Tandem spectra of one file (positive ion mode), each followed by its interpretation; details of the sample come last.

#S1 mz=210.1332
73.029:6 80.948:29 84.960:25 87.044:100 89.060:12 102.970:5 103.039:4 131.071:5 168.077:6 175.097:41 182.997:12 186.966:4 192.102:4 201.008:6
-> Ion C8H20NO5+, likely [M+NH4]+ of C8H16O5; structure open. Confidence 0.98. tR 0.2 min.
Ranked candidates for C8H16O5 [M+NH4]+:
  2-[2-[2-(2-hydroxyethoxy)ethoxy]ethoxy]acetaldehyde, O=CCOCCOCCOCCO (0.09)
  2-(2-hydroxyethoxy)ethyl 4-hydroxybutanoate, O=C(CCCO)OCCOCCO (0.09)
  not listed (0.82)
Peaks:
  73.029 = C3H5O2+
  87.044 = C4H7O2+
  89.060 = C4H9O2+
  103.039 = C4H7O3+
  131.071 = C6H11O3+ (C2H9NO2 lost)
  175.097 = C8H15O4+ (H2O + NH3 lost)

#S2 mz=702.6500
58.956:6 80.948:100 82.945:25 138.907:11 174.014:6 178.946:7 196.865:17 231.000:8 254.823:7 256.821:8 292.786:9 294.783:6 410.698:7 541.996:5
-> Unknown. tR 0.2 min.

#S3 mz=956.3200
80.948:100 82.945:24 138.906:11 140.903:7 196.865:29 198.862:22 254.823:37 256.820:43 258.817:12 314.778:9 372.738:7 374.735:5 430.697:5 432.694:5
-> Unassigned. tR 0.3 min.

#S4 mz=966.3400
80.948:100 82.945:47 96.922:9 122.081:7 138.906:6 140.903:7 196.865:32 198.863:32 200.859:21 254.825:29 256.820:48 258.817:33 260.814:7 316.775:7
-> Not annotated. tR 0.3 min.

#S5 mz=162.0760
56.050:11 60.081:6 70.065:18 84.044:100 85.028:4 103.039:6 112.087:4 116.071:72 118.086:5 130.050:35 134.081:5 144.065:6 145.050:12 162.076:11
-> C6H11NO4, seen as [M+H]+. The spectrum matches Glutamic acid gamma methyl ester, COC(=O)CCC(N)C(=O)O (MSI level 2). tR 0.3 min.
Peaks:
  56.050 = C3H6N+
  84.044 = C4H6NO+ (C2H6O3 lost)
  85.028 = C4H5O2+ (C2H7NO2 lost)
  103.039 = C4H7O3+ (C2H5NO lost)
  116.071 = C5H10NO2+ (CH2O2 lost)
  130.050 = C5H8NO3+ (CH4O lost)
  144.065 = C6H10NO3+ (H2O lost)
  145.050 = C6H9O4+ (NH3 lost)
  162.076 = C6H12NO4+ precursor

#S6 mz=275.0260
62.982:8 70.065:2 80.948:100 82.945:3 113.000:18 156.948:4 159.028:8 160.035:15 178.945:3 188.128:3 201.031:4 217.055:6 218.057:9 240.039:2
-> Unknown. tR 0.3 min.

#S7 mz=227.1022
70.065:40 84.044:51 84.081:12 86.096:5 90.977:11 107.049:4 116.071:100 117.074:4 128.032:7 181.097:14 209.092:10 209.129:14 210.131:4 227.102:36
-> PyroGlu-Pro, C10H14N2O4, [M+H]+, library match (level 2). SMILES O=C(C1CCC(=O)N1)N1CCCC1C(=O)O Could also be carbidopa (CC(Cc1ccc(O)c(O)c1)(NN)C(=O)O). Belongs to Carboxylic acids and derivatives. tR 0.4 min.
Peaks:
  70.065 = C4H8N+
  84.044 = C4H6NO+
  84.081 = C5H10N+
  116.071 = C5H10NO2+
  181.097 = C9H13N2O2+ (CH2O2 lost)
  209.092 = C10H13N2O3+ (H2O lost)
  227.102 = C10H15N2O4+ precursor

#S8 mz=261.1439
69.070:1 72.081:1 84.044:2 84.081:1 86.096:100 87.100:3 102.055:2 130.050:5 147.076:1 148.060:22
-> Putatively Leu-Glu (C11H20N2O5, [M+H]+): C(CC(NC(=O)C(N)CC(C)C)C(=O)O)C(=O)O The spectrum does not separate it from Isoleucylglutamate (CCC(C)C(N)C(=O)NC(CCC(=O)O)C(=O)O). Class: Organic acids and derivatives > Carboxylic acids and derivatives. tR 0.4 min.
Peaks:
  69.070 = C5H9+
  72.081 = C4H10N+
  84.044 = C4H6NO+
  84.081 = C5H10N+
  86.096 = C5H12N+
  102.055 = C4H8NO2+
  130.050 = C5H8NO3+
  147.076 = C5H11N2O3+
  148.060 = C5H10NO4+

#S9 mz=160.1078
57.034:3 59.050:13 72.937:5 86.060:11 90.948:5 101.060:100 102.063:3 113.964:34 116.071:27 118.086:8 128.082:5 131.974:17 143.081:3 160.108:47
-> Ion C6H14N3O2+, likely [M+H]+ of C6H13N3O2; structure open. Likely class: Carboxylic acids and derivatives. Confidence 0.98. tR 0.4 min.
Ranked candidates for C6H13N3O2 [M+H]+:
  Guanidinobutyric acid methyl ester, COC(=O)CCCNC(=N)N (0.36)
  not listed (0.64)
Peaks:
  59.050 = C3H7O+
  86.060 = C4H8NO+ (C2H6N2O lost)
  101.060 = C5H9O2+ (CH5N3 lost)
  116.071 = C5H10NO2+ (CH4N2 lost)
  118.086 = C5H12NO2+ (CH2N2 lost)
  128.082 = C5H10N3O+ (CH4O lost)
  160.108 = C6H14N3O2+ precursor

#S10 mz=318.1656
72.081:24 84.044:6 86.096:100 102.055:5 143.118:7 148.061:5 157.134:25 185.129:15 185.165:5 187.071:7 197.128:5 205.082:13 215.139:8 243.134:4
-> Ion C13H24N3O6+, likely [M+H]+ of C13H23N3O6; structure open. Confidence 0.96. tR 0.4 min.
Peaks:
  72.081 = C4H10N+
  84.044 = C4H6NO+
  86.096 = C5H12N+
  102.055 = C4H8NO2+
  143.118 = C7H15N2O+
  148.061 = C5H10NO4+
  157.134 = C8H17N2O+
  185.129 = C9H17N2O2+
  185.165 = C10H21N2O+
  187.071 = C7H11N2O4+
  197.128 = C10H17N2O2+
  205.082 = C7H13N2O5+
  215.139 = C10H19N2O3+
  243.134 = C11H19N2O4+ (C2H5NO2 lost)

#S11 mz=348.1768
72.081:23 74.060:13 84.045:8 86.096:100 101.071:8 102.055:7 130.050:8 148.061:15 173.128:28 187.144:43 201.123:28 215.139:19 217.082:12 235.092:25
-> Ion C14H26N3O7+, likely [M+H]+ of C14H25N3O7; structure open. Likely class: Polypeptides. Confidence 0.96. tR 0.4 min.
Ranked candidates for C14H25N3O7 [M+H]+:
  Leu-Ser-Glu, CC(C)CC(N)C(=O)NC(CO)C(=O)NC(CCC(=O)O)C(=O)O (0.14)
  not listed (0.86)
Peaks:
  72.081 = C4H10N+
  74.060 = C3H8NO+
  84.045 = C4H6NO+
  86.096 = C5H12N+
  101.071 = C4H9N2O+
  102.055 = C4H8NO2+
  130.050 = C5H8NO3+
  148.061 = C5H10NO4+
  173.128 = C8H17N2O2+
  187.144 = C9H19N2O2+
  201.123 = C9H17N2O3+
  215.139 = C10H19N2O3+
  217.082 = C8H13N2O5+
  235.092 = C8H15N2O6+

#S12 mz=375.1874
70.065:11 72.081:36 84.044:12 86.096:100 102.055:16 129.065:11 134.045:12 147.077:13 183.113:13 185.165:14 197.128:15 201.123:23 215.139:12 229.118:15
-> Ion C15H27N4O7+, likely [M+H]+ of C15H26N4O7; structure open. Likely class: Polypeptides. Confidence 0.95. tR 0.5 min.
Peaks:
  70.065 = C4H8N+
  72.081 = C4H10N+
  84.044 = C4H6NO+
  86.096 = C5H12N+
  102.055 = C4H8NO2+
  129.065 = C5H9N2O2+
  134.045 = C4H8NO4+
  147.077 = C5H11N2O3+
  183.113 = C9H15N2O2+
  185.165 = C10H21N2O+
  197.128 = C10H17N2O2+
  201.123 = C9H17N2O3+
  215.139 = C10H19N2O3+
  229.118 = C10H17N2O4+

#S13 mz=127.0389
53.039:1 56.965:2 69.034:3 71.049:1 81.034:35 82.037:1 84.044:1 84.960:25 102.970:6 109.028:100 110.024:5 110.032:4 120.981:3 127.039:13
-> Ion formula C6H7O3+; adduct and structure open. Confidence 1.00. tR 0.5 min.
Peaks:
  81.034 = C5H5O+ (CH2O2 lost)
  109.028 = C6H5O2+ (H2O lost)
  127.039 = C6H7O3+ precursor

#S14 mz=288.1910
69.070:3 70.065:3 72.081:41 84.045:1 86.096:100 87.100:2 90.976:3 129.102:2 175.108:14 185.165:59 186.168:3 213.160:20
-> Ion C13H26N3O4+, likely [M+H]+ of C13H25N3O4; structure open. Likely class: Polypeptides. Confidence 1.00. tR 0.5 min.
Ranked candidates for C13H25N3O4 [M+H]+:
  Ile-Val-Gly, CCC(C)C(N)C(=O)NC(C(=O)NCC(=O)O)C(C)C (0.43)
  Val-Ile-Gly, CCC(C)C(NC(=O)C(N)C(C)C)C(=O)NCC(=O)O (0.04)
  not listed (0.53)
Peaks:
  72.081 = C4H10N+
  86.096 = C5H12N+
  175.108 = C7H15N2O3+
  185.165 = C10H21N2O+
  213.160 = C11H21N2O2+ (C2H5NO2 lost)

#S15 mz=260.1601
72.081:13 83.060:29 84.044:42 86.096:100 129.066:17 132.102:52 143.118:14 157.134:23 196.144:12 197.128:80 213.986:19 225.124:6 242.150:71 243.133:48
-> Ion C11H22N3O4+, likely [M+H]+ of C11H21N3O4; structure open. Likely class: Carboxylic acids and derivatives. Confidence 0.97. tR 0.5 min.
Ranked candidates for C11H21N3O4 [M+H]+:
  Gln-Ile, CCC(C)C(NC(=O)C(N)CCC(N)=O)C(=O)O (0.10)
  Gln-Leu, CC(C)CC(NC(=O)C(N)CCC(N)=O)C(=O)O (0.06)
  not listed (0.84)
Peaks:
  72.081 = C4H10N+
  83.060 = C4H7N2+
  84.044 = C4H6NO+
  86.096 = C5H12N+
  129.066 = C5H9N2O2+
  132.102 = C6H14NO2+
  143.118 = C7H15N2O+
  157.134 = C8H17N2O+
  196.144 = C10H18N3O+ (CH2O2 + H2O lost)
  197.128 = C10H17N2O2+ (CH5NO2 lost)
  225.124 = C11H17N2O3+ (H2O + NH3 lost)
  242.150 = C11H20N3O3+ (H2O lost)
  243.133 = C11H19N2O4+ (NH3 lost)

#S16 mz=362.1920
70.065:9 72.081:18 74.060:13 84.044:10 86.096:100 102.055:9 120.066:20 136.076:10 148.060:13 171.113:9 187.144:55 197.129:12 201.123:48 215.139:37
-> Ion C15H28N3O7+, likely [M+H]+ of C15H27N3O7; structure open. Likely class: Polypeptides. Confidence 0.98. tR 0.5 min.
Ranked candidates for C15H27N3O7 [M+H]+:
  Leu-Thr-Glu, CC(C)CC(N)C(=O)NC(C(=O)NC(CCC(=O)O)C(=O)O)C(C)O (0.12)
  Ile-Thr-Glu, CCC(C)C(N)C(=O)NC(C(=O)NC(CCC(=O)O)C(=O)O)C(C)O (0.09)
  not listed (0.79)
Peaks:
  70.065 = C4H8N+
  72.081 = C4H10N+
  74.060 = C3H8NO+
  84.044 = C4H6NO+
  86.096 = C5H12N+
  102.055 = C4H8NO2+
  120.066 = C4H10NO3+
  136.076 = C8H10NO+
  148.060 = C5H10NO4+
  171.113 = C8H15N2O2+
  187.144 = C9H19N2O2+
  197.129 = C10H17N2O2+
  201.123 = C9H17N2O3+
  215.139 = C10H19N2O3+

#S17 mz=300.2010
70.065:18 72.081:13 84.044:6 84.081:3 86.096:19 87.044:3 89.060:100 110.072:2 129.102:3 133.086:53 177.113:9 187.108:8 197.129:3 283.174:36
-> C12H26O7, seen as [M+NH4]+; assigned to Hexaethylene glycol, OCCOCCOCCOCCOCCOCCO. Likely class: Organooxygen compounds. Confidence 0.95. tR 0.5 min.
Ranked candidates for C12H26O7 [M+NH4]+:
  Hexaethylene glycol, OCCOCCOCCOCCOCCOCCO (0.95)
  not listed (0.05)
Peaks:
  89.060 = C4H9O2+ (*CCOCCO)
  133.086 = C6H13O3+ (*CCOCCOCCO)
  283.174 = C12H27O7+ (NH3 lost)

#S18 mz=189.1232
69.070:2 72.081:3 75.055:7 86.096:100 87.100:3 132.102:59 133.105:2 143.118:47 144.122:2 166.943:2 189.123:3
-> Ion C8H17N2O3+, likely [M+H]+ of C8H16N2O3; structure open. Likely class: Carboxylic acids and derivatives. Confidence 0.98. tR 0.6 min.
Ranked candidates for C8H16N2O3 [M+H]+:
  Gly-Ile, CCC(C)C(NC(=O)CN)C(=O)O (0.16)
  Gly-Leu, CC(C)CC(NC(=O)CN)C(=O)O (0.12)
  not listed (0.72)
Peaks:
  75.055 = C2H7N2O+
  86.096 = C5H12N+
  132.102 = C6H14NO2+ (C2H3NO lost)
  143.118 = C7H15N2O+ (CH2O2 lost)
  189.123 = C8H17N2O3+ precursor

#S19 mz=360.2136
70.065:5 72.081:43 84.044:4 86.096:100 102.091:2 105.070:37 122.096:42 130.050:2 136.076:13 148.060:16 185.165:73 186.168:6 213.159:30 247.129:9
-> Ion C16H30N3O6+, likely [M+H]+ of C16H29N3O6; structure open. Likely class: Polypeptides. Confidence 0.94. tR 0.6 min.
Ranked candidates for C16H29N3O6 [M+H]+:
  Ile-Val-Glu, CCC(C)C(N)C(=O)NC(C(=O)NC(CCC(=O)O)C(=O)O)C(C)C (0.48)
  Leu-Val-Glu, CC(C)CC(N)C(=O)NC(C(=O)NC(CCC(=O)O)C(=O)O)C(C)C (0.06)
  Val-Ile-Glu, CCC(C)C(NC(=O)C(N)C(C)C)C(=O)NC(CCC(=O)O)C(=O)O (0.04)
  not listed (0.42)
Peaks:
  70.065 = C4H8N+
  72.081 = C4H10N+
  86.096 = C5H12N+
  105.070 = C8H9+
  122.096 = C8H12N+
  136.076 = C8H10NO+
  148.060 = C5H10NO4+
  185.165 = C10H21N2O+
  213.159 = C11H21N2O2+
  247.129 = C10H19N2O5+

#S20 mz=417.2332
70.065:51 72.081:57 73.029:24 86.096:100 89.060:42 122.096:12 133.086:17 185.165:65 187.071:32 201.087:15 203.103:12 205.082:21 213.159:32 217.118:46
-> Ion C18H33N4O7+, likely [M+H]+ of C18H32N4O7; structure open. Likely class: Polypeptides. Confidence 0.94. tR 0.6 min.
Peaks:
  70.065 = C4H8N+
  72.081 = C4H10N+
  73.029 = C3H5O2+
  86.096 = C5H12N+
  89.060 = C4H9O2+
  122.096 = C8H12N+
  133.086 = C6H13O3+
  185.165 = C10H21N2O+
  187.071 = C7H11N2O4+
  201.087 = C8H13N2O4+
  203.103 = C8H15N2O4+
  205.082 = C7H13N2O5+
  213.159 = C11H21N2O2+
  217.118 = C9H17N2O4+

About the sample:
Source given for the study: environmental samples
MS platform: Q Exactive
Preparation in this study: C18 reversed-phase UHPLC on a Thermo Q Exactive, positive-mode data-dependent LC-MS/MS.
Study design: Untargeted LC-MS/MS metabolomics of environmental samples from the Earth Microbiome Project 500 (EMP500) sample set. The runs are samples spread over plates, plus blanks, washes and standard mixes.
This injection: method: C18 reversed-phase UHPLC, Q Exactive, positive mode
Title: EMP 500 Metabolomics
